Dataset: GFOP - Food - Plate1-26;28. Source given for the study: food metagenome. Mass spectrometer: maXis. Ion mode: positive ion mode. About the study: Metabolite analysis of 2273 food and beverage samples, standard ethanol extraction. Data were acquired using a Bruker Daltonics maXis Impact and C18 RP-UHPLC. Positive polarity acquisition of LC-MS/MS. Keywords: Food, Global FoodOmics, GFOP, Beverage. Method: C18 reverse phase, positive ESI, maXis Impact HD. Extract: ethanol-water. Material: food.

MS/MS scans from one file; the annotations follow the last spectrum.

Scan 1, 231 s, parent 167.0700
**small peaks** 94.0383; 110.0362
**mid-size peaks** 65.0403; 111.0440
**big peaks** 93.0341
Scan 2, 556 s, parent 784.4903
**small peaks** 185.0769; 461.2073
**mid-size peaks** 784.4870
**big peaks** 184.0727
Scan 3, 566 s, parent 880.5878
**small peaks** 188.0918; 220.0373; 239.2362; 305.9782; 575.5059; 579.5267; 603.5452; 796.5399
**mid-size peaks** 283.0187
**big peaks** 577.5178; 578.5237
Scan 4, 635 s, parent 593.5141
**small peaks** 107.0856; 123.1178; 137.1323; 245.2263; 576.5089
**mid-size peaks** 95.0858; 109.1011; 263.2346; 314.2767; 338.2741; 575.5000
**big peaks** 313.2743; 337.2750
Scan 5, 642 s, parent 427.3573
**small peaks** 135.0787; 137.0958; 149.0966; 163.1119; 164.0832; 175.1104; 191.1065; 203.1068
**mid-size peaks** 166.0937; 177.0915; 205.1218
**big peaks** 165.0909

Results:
1 (167.0700): Neutral formula C9H10O3 ([M+H]+); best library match 3-Ethoxy-4-hydroxybenzaldehyde, SMILES CCOc1cc(C=O)ccc1O.
Peak assignments: m/z 93.0341 C6H5O+; m/z 111.0440 C6H7O2+
2 (784.4903): Formula only (level 4): ion C45H71NO8P+; adduct uncertain.
Peak assignments: m/z 184.0727 C5H15NO4P+; m/z 461.2073 C25H34O6P+; m/z 784.4870 C45H71NO8P+ (precursor)
3 (880.5878): C45H87NO13P+; most likely C45H86NO13P as [M+H]+. No structure assigned. Class: Glycerophospholipids. (p = 0.97).
Peak assignments: m/z 188.0918 C8H14NO4+; m/z 220.0373 C7H11NO5P+; m/z 239.2362 C16H31O+; m/z 575.5059 C37H67O4+; m/z 577.5178 C37H69O4+; m/z 578.5237 C33H73NO4P+
Chance of each structure for C45H86NO13P [M+H]+: CCCCCCCCC=CCCCCCCCC(=O)OC(COC(=O)CCCCCCCCCCCCCCC)COP(=O)(O)OCCNCC1(O)OCC(O)C(O)C1O, p=0.30; CCCCCCCCC=CCCCCCCCC(=O)OCC(COP(=O)(O)OCCNCC1(O)OCC(O)C(O)C1O)OC(=O)CCCCCCCCCCCCCCC (in silico), p=0.03; something else, p=0.67
4 (593.5141): C37H69O5+; most likely C37H68O5 as [M+H]+. No structure assigned. (p = 1.00).
Peak assignments: m/z 95.0858 C7H11+; m/z 107.0856 C8H11+; m/z 109.1011 C8H13+; m/z 123.1178 C9H15+; m/z 137.1323 C10H17+; m/z 245.2263 C18H29+; m/z 313.2743 C19H37O3+; m/z 337.2750 C21H37O3+; m/z 575.5000 C37H67O4+
5 (427.3573): Ion formula C29H47O2+; adduct and structure open. Class: Prenol lipids.
Peak assignments: m/z 137.0958 C9H13O+; m/z 149.0966 C10H13O+; m/z 163.1119 C11H15O+; m/z 165.0909 C10H13O2+; m/z 175.1104 C12H15O+; m/z 177.0915 C11H13O2+; m/z 191.1065 C12H15O2+; m/z 203.1068 C13H15O2+; m/z 205.1218 C13H17O2+
Chance of each structure for C29H46O2 [M+H]+: CC(C)=CCCC(C)=CCCC(C)CCCC1(C)CCc2c(C)c(O)c(C)c(C)c2O1, p=0.48; something else, p=0.52
